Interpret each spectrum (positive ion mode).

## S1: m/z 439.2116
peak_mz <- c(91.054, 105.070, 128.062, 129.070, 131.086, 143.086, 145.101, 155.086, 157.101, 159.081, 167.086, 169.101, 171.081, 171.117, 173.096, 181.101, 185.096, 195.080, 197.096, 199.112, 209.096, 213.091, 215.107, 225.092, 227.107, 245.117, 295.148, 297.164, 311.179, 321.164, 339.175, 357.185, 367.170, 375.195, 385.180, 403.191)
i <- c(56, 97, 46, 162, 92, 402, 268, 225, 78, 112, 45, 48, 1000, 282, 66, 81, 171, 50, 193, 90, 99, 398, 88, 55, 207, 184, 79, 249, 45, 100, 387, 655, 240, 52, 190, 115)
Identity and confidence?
Ion formula C26H31O6+; adduct and structure open. Confidence 0.99. Retention time: 9.3 min.
Assigned peaks: 91.054 C7H7+; 105.070 C8H9+; 129.070 C10H9+; 131.086 C10H11+; 143.086 C11H11+; 145.101 C11H13+; 155.086 C12H11+; 157.101 C12H13+; 159.081 C11H11O+; 167.086 C13H11+; 169.101 C13H13+; 171.081 C12H11O+; 171.117 C13H15+; 173.096 C12H13O+; 181.101 C14H13+; 185.096 C13H13O+; 195.080 C14H11O+; 197.096 C14H13O+; 199.112 C14H15O+; 209.096 C15H13O+; 213.091 C14H13O2+; 215.107 C14H15O2+; 225.092 C15H13O2+; 227.107 C15H15O2+; 245.117 C15H17O3+; 295.148 C23H19+; 297.164 C23H21+; 311.179 C24H23+; 321.164 C25H21+; 339.175 C25H23O+; 357.185 C25H25O2+ loss of CH6O4; 367.170 C26H23O2+ loss of H8O4; 385.180 C26H25O3+ loss of 3 H2O; 403.191 C26H27O4+ loss of 2 H2O

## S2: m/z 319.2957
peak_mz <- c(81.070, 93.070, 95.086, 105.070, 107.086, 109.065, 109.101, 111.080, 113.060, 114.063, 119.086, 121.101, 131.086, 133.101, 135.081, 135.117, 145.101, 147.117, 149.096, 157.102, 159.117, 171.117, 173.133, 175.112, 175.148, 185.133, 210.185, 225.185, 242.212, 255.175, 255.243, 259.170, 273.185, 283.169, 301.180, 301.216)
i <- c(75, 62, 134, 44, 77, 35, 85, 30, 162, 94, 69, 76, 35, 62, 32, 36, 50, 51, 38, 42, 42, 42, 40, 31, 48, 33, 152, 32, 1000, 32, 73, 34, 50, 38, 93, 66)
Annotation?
Ion formula C17H39N2O3+; adduct and structure open. This ion alone may not settle the call. Confidence 0.96. Retention time: 9.5 min.
Assigned peaks: 81.070 C6H9+; 93.070 C7H9+; 95.086 C7H11+; 105.070 C8H9+; 107.086 C8H11+; 109.101 C8H13+; 113.060 C6H9O2+; 119.086 C9H11+; 121.101 C9H13+; 133.101 C10H13+; 145.101 C11H13+; 147.117 C11H15+; 159.117 C12H15+; 173.133 C13H17+; 175.148 C13H19+; 242.212 C14H28NO2+ loss of C3H11NO; 255.243 C15H31N2O+ loss of C2H8O2

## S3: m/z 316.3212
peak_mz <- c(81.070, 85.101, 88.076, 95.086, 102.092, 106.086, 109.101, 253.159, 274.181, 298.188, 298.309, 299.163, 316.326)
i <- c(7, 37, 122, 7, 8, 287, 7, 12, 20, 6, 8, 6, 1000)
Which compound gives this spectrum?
No confident match or formula. Retention time: 9.6 min.

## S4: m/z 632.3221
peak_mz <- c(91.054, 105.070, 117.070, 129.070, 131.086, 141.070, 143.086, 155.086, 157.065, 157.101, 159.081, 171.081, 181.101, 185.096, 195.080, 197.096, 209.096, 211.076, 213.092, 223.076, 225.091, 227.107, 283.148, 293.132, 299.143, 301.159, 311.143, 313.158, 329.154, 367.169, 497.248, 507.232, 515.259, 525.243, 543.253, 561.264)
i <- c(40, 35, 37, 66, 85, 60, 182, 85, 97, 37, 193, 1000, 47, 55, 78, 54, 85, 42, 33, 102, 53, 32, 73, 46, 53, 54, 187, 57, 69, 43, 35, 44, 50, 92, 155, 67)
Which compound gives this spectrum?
Ion C37H46NO8+, likely [M+NH4]+ of C37H42O8; structure open. Confidence 0.90. Retention time: 9.4 min.
Assigned peaks: 129.070 C10H9+; 131.086 C10H11+; 141.070 C11H9+; 143.086 C11H11+; 155.086 C12H11+; 157.065 C11H9O+; 159.081 C11H11O+; 171.081 C12H11O+; 181.101 C14H13+; 185.096 C13H13O+; 195.080 C14H11O+; 197.096 C14H13O+; 209.096 C15H13O+; 211.076 C14H11O2+; 223.076 C15H11O2+; 225.091 C15H13O2+; 283.148 C22H19+; 293.132 C23H17+; 299.143 C22H19O+; 301.159 C22H21O+; 311.143 C23H19O+; 313.158 C23H21O+; 329.154 C23H21O2+; 367.169 C26H23O2+; 515.259 C36H35O3+; 543.253 C37H35O4+ loss of H11NO4; 561.264 C37H37O5+ loss of H9NO3

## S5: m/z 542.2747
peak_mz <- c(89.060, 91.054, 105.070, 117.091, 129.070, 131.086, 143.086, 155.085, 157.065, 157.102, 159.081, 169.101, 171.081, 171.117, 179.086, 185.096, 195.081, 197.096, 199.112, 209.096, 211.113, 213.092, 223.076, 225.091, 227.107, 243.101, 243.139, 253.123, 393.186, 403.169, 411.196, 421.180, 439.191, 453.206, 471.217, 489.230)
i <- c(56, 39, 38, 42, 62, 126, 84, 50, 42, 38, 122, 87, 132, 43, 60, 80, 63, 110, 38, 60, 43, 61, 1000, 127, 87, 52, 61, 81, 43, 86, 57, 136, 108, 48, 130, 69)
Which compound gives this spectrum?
Ion C30H40NO8+, likely [M+NH4]+ of C30H36O8; structure open. Confidence 0.90. Retention time: 9.4 min.
Assigned peaks: 117.091 C6H13O2+; 129.070 C10H9+; 131.086 C10H11+; 143.086 C11H11+; 155.085 C12H11+; 157.065 C11H9O+; 159.081 C11H11O+; 169.101 C13H13+; 171.081 C12H11O+; 171.117 C13H15+; 179.086 C14H11+; 185.096 C13H13O+; 195.081 C14H11O+; 197.096 C14H13O+; 209.096 C15H13O+; 211.113 C15H15O+; 213.092 C14H13O2+; 223.076 C15H11O2+; 225.091 C15H13O2+; 227.107 C15H15O2+; 243.101 C15H15O3+; 243.139 C16H19O2+; 253.123 C17H17O2+; 393.186 C28H25O2+; 411.196 C28H27O3+; 439.191 C29H27O4+; 453.206 C30H29O4+ loss of H11NO4; 471.217 C30H31O5+ loss of H9NO3

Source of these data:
Source given for the study: environmental samples
Instrument: Q Exactive
Study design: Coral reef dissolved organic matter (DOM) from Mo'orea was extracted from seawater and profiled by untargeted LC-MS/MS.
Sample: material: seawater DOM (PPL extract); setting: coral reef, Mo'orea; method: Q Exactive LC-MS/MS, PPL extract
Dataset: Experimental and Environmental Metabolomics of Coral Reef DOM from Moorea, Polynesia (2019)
